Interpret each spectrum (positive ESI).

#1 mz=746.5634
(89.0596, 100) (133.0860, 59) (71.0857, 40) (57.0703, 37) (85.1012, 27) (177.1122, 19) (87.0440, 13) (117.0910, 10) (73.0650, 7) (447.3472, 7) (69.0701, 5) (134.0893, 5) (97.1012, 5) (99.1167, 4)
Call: C37H80NO13+; most likely C37H76O13 as [M+NH4]+. No structure assigned. Eluted at 324 s.
Ranked candidates for C37H76O13 [M+NH4]+: CCCCCCCCCCCCCOCCOCCOCCOCCOCCOCCOCCOCCOCCOCCOCCOCCO (30%); CC(C)CCCCCCCCCCOCCOCCOCCOCCOCCOCCOCCOCCOCCOCCOCCOCCO (6%); none of these (64%)
Peak assignments: m/z 57.0703 C4H9+; m/z 69.0701 C5H9+; m/z 71.0857 C5H11+; m/z 73.0650 C4H9O+; m/z 85.1012 C6H13+; m/z 87.0440 C4H7O2+; m/z 89.0596 C4H9O2+; m/z 97.1012 C7H13+; m/z 99.1167 C7H15+; m/z 117.0910 C6H13O2+; m/z 133.0860 C6H13O3+; m/z 177.1122 C8H17O4+

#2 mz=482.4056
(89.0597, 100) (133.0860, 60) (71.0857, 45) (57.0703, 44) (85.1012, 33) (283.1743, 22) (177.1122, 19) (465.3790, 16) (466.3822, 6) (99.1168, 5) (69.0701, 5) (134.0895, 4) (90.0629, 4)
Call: C25H56NO7+; most likely C25H52O7 as [M+NH4]+. No structure assigned. Eluted at 326 s.
Ranked candidates for C25H52O7 [M+NH4]+: CCCCCCCCCCCCCOCCOCCOCCOCCOCCOCCO (30%); CC(C)CCCCCCCCCCOCCOCCOCCOCCOCCOCCO (11%); none of these (59%)
Peak assignments: m/z 57.0703 C4H9+; m/z 69.0701 C5H9+; m/z 71.0857 C5H11+; m/z 85.1012 C6H13+; m/z 99.1168 C7H15+; m/z 283.1743 C12H27O7+; m/z 465.3790 C25H53O7+

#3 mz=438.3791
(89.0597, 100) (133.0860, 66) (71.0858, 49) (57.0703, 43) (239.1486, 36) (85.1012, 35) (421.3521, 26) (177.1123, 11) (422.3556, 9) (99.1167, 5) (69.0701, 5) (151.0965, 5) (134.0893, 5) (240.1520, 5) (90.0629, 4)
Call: C23H52NO6+; most likely C23H48O6 as [M+NH4]+. No structure assigned. Class: Organooxygen compounds. Eluted at 326 s.
Ranked candidates for C23H48O6 [M+NH4]+: 2-[2-[2-[2-(2-tridecoxyethoxy)ethoxy]ethoxy]ethoxy]ethanol, CCCCCCCCCCCCCOCCOCCOCCOCCOCCO (30%); none of these (70%)
Peak assignments: m/z 57.0703 C4H9+; m/z 69.0701 C5H9+; m/z 71.0858 C5H11+; m/z 85.1012 C6H13+; m/z 99.1167 C7H15+; m/z 151.0965 C6H15O4+; m/z 239.1486 C10H23O6+; m/z 421.3521 C23H49O6+

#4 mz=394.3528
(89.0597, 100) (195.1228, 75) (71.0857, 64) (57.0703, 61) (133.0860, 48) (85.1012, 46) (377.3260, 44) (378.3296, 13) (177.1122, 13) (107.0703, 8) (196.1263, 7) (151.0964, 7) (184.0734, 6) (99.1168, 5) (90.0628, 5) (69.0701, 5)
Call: C21H48NO5+; most likely C21H44O5 as [M+NH4]+. No structure assigned. Eluted at 326 s.
Ranked candidates for C21H44O5 [M+NH4]+: 2-[2-[2-(2-tridecoxyethoxy)ethoxy]ethoxy]ethanol, CCCCCCCCCCCCCOCCOCCOCCOCCO (30%); 2-[2-[2-[2-(11-methyldodecoxy)ethoxy]ethoxy]ethoxy]ethanol, CC(C)CCCCCCCCCCOCCOCCOCCOCCO (5%); none of these (65%)
Peak assignments: m/z 57.0703 C4H9+; m/z 69.0701 C5H9+; m/z 71.0857 C5H11+; m/z 85.1012 C6H13+; m/z 99.1168 C7H15+; m/z 107.0703 C4H11O3+; m/z 151.0964 C6H15O4+; m/z 195.1228 C8H19O5+; m/z 377.3260 C21H45O5+

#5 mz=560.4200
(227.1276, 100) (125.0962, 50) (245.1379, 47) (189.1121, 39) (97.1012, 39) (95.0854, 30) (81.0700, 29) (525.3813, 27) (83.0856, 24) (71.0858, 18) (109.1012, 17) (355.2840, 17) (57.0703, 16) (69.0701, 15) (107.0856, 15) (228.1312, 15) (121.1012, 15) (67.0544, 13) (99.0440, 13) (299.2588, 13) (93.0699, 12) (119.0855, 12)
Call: C30H58NO8+; most likely C30H54O8 as [M+NH4]+. No structure assigned. Eluted at 328 s.
Peak assignments: m/z 57.0703 C4H9+; m/z 67.0544 C5H7+; m/z 69.0701 C5H9+; m/z 71.0858 C5H11+; m/z 81.0700 C6H9+; m/z 83.0856 C6H11+; m/z 93.0699 C7H9+; m/z 95.0854 C7H11+; m/z 97.1012 C7H13+; m/z 99.0440 C5H7O2+; m/z 107.0856 C8H11+; m/z 109.1012 C8H13+; m/z 119.0855 C9H11+; m/z 121.1012 C9H13+; m/z 189.1121 C9H17O4+; m/z 227.1276 C12H19O4+; m/z 245.1379 C12H21O5+; m/z 299.2588 C18H35O3+; m/z 355.2840 C21H39O4+; m/z 525.3813 C30H53O7+

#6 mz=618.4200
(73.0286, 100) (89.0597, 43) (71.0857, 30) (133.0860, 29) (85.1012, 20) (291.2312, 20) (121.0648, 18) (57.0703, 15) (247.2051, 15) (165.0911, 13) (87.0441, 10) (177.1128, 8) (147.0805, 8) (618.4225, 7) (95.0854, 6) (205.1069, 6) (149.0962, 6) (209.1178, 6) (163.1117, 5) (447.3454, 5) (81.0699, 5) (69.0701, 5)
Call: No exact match. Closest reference: Nonoxynol-9, CCCCCCCCCc1ccc(OCCOCCOCCOCCOCCOCCOCCOCCOCCO)cc1 ([M+NH4]+ 634.4525), shifted by -16.0313 (-CH4). So [M+NH4]+ of C32H56O10. Treat the relationship as a lead only. Eluted at 329 s.
Peak assignments: m/z 57.0703 C4H9+; m/z 69.0701 C5H9+; m/z 71.0857 C5H11+; m/z 73.0286 C3H5O2+; m/z 85.1012 C6H13+; m/z 87.0441 C4H7O2+; m/z 89.0597 C4H9O2+; m/z 121.0648 C8H9O+; m/z 133.0860 C6H13O3+; m/z 147.0805 C10H11O+; m/z 149.0962 C10H13O+; m/z 163.1117 C11H15O+; m/z 165.0911 C10H13O2+; m/z 177.1128 C8H17O4+; m/z 205.1069 C9H17O5+; m/z 209.1178 C12H17O3+; m/z 247.2051 C17H27O+; m/z 291.2312 C19H31O2+; m/z 618.4225 precursor

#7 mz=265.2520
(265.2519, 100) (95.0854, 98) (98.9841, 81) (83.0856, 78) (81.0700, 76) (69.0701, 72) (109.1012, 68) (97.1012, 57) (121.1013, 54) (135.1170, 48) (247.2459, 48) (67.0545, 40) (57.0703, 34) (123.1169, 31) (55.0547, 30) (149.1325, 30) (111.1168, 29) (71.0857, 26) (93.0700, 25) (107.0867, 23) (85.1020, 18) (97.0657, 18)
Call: The ion is C18H33O+. Class: Fatty Acyls. Eluted at 333 s.
Peak assignments: m/z 55.0547 C4H7+; m/z 57.0703 C4H9+; m/z 67.0545 C5H7+; m/z 69.0701 C5H9+; m/z 71.0857 C5H11+; m/z 81.0700 C6H9+; m/z 83.0856 C6H11+; m/z 85.1020 C6H13+; m/z 93.0700 C7H9+; m/z 95.0854 C7H11+; m/z 97.0657 C6H9O+; m/z 97.1012 C7H13+; m/z 107.0867 C8H11+; m/z 109.1012 C8H13+; m/z 111.1168 C8H15+; m/z 121.1013 C9H13+; m/z 123.1169 C9H15+; m/z 135.1170 C10H15+; m/z 149.1325 C11H17+; m/z 265.2519 precursor

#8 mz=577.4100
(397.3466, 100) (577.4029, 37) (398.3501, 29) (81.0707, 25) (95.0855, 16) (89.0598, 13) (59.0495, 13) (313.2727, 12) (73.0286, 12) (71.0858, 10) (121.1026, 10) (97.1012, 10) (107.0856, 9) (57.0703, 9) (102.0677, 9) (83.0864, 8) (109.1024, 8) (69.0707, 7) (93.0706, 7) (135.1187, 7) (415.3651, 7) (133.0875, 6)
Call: C34H57O7+; most likely C34H56O7 as [M+H]+. No structure assigned. Eluted at 333 s.
Ranked candidates for C34H56O7 [M+H]+: CC(C)C(C)CCC(C)C1CCC2C3C(=O)C=C4CC(OC5OC(CO)C(O)C(O)C5O)CCC4(C)C3CCC12C (in silico) (11%); CC(C)C(C)CCC(C)C1CCC2C3CC=C4CC(OC5OC(CO)C(O)C(O)C5O)CCC4(C)C3C(=O)CC12C (4%); none of these (85%)
Peak assignments: m/z 57.0703 C4H9+; m/z 59.0495 C3H7O+; m/z 69.0707 C5H9+; m/z 71.0858 C5H11+; m/z 73.0286 C3H5O2+; m/z 81.0707 C6H9+; m/z 83.0864 C6H11+; m/z 93.0706 C7H9+; m/z 95.0855 C7H11+; m/z 97.1012 C7H13+; m/z 107.0856 C8H11+; m/z 109.1024 C8H13+; m/z 313.2727 C19H37O3+; m/z 397.3466 C28H45O+

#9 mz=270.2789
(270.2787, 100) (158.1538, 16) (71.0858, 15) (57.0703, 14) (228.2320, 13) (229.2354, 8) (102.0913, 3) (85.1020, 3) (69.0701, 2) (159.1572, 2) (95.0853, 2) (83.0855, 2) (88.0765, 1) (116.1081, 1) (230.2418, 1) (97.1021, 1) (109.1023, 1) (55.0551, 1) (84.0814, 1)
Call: C17H36NO+; most likely C17H35NO as [M+H]+. No structure assigned. Eluted at 337 s.
Peak assignments: m/z 55.0551 C4H7+; m/z 57.0703 C4H9+; m/z 69.0701 C5H9+; m/z 71.0858 C5H11+; m/z 83.0855 C6H11+; m/z 84.0814 C5H10N+; m/z 85.1020 C6H13+; m/z 88.0765 C4H10NO+; m/z 95.0853 C7H11+; m/z 97.1021 C7H13+; m/z 102.0913 C5H12NO+; m/z 109.1023 C8H13+; m/z 116.1081 C6H14NO+; m/z 158.1538 C9H20NO+; m/z 228.2320 C14H30NO+; m/z 270.2787 precursor

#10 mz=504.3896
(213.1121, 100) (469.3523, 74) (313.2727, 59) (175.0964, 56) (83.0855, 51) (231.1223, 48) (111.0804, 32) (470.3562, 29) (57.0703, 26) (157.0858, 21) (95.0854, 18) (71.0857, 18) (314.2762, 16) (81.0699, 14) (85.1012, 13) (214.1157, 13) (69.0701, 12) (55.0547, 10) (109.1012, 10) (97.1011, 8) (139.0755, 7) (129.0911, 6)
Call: C27H54NO7+; most likely C27H50O7 as [M+NH4]+. No structure assigned. Class: Glycerolipids. Eluted at 340 s.
Peak assignments: m/z 55.0547 C4H7+; m/z 57.0703 C4H9+; m/z 69.0701 C5H9+; m/z 71.0857 C5H11+; m/z 81.0699 C6H9+; m/z 83.0855 C6H11+; m/z 85.1012 C6H13+; m/z 95.0854 C7H11+; m/z 97.1011 C7H13+; m/z 109.1012 C8H13+; m/z 111.0804 C7H11O+; m/z 129.0911 C7H13O2+; m/z 139.0755 C8H11O2+; m/z 157.0858 C8H13O3+; m/z 175.0964 C8H15O4+; m/z 213.1121 C11H17O4+; m/z 231.1223 C11H19O5+; m/z 313.2727 C19H37O3+; m/z 469.3523 C27H49O6+

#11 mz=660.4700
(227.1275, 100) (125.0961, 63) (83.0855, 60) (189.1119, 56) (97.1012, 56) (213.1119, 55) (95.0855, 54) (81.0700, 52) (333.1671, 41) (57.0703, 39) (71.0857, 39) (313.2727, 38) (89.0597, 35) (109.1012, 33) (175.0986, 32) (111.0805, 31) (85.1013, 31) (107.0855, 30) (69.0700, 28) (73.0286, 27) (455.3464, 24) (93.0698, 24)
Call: The ion is C35H66NO10+. Eluted at 341 s.
Peak assignments: m/z 57.0703 C4H9+; m/z 69.0700 C5H9+; m/z 71.0857 C5H11+; m/z 73.0286 C3H5O2+; m/z 81.0700 C6H9+; m/z 83.0855 C6H11+; m/z 85.1013 C6H13+; m/z 93.0698 C7H9+; m/z 95.0855 C7H11+; m/z 97.1012 C7H13+; m/z 107.0855 C8H11+; m/z 109.1012 C8H13+; m/z 111.0805 C7H11O+; m/z 189.1119 C9H17O4+; m/z 213.1119 C11H17O4+; m/z 227.1275 C12H19O4+; m/z 313.2727 C19H37O3+; m/z 333.1671 C19H25O5+

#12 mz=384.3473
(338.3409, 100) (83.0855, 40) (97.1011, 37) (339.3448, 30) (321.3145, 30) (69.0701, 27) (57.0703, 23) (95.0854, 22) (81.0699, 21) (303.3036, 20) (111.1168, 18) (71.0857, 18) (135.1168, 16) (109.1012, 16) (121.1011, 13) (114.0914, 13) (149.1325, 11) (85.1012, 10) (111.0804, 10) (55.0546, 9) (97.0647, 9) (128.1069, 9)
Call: C23H46NO3+; most likely C23H45NO3 as [M+H]+. No structure assigned. Eluted at 343 s.
Ranked candidates for C23H45NO3 [M+H]+: 23-amino-23-oxotricosanoic acid, NC(=O)CCCCCCCCCCCCCCCCCCCCCC(=O)O (14%); none of these (86%)
Peak assignments: m/z 55.0546 C4H7+; m/z 57.0703 C4H9+; m/z 69.0701 C5H9+; m/z 71.0857 C5H11+; m/z 81.0699 C6H9+; m/z 83.0855 C6H11+; m/z 85.1012 C6H13+; m/z 95.0854 C7H11+; m/z 97.0647 C6H9O+; m/z 97.1011 C7H13+; m/z 109.1012 C8H13+; m/z 111.0804 C7H11O+; m/z 111.1168 C8H15+; m/z 114.0914 C6H12NO+; m/z 121.1011 C9H13+; m/z 128.1069 C7H14NO+; m/z 135.1168 C10H15+; m/z 149.1325 C11H17+; m/z 303.3036 C22H39+; m/z 321.3145 C22H41O+; m/z 338.3409 C22H44NO+

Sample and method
Species: Homo sapiens
Instrument: Q Exactive
Preparation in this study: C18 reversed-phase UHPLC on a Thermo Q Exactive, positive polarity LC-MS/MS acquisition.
Material: feces
Method: C18 RP-UHPLC, positive mode, Q Exactive
Data set: ONR HumanStudy
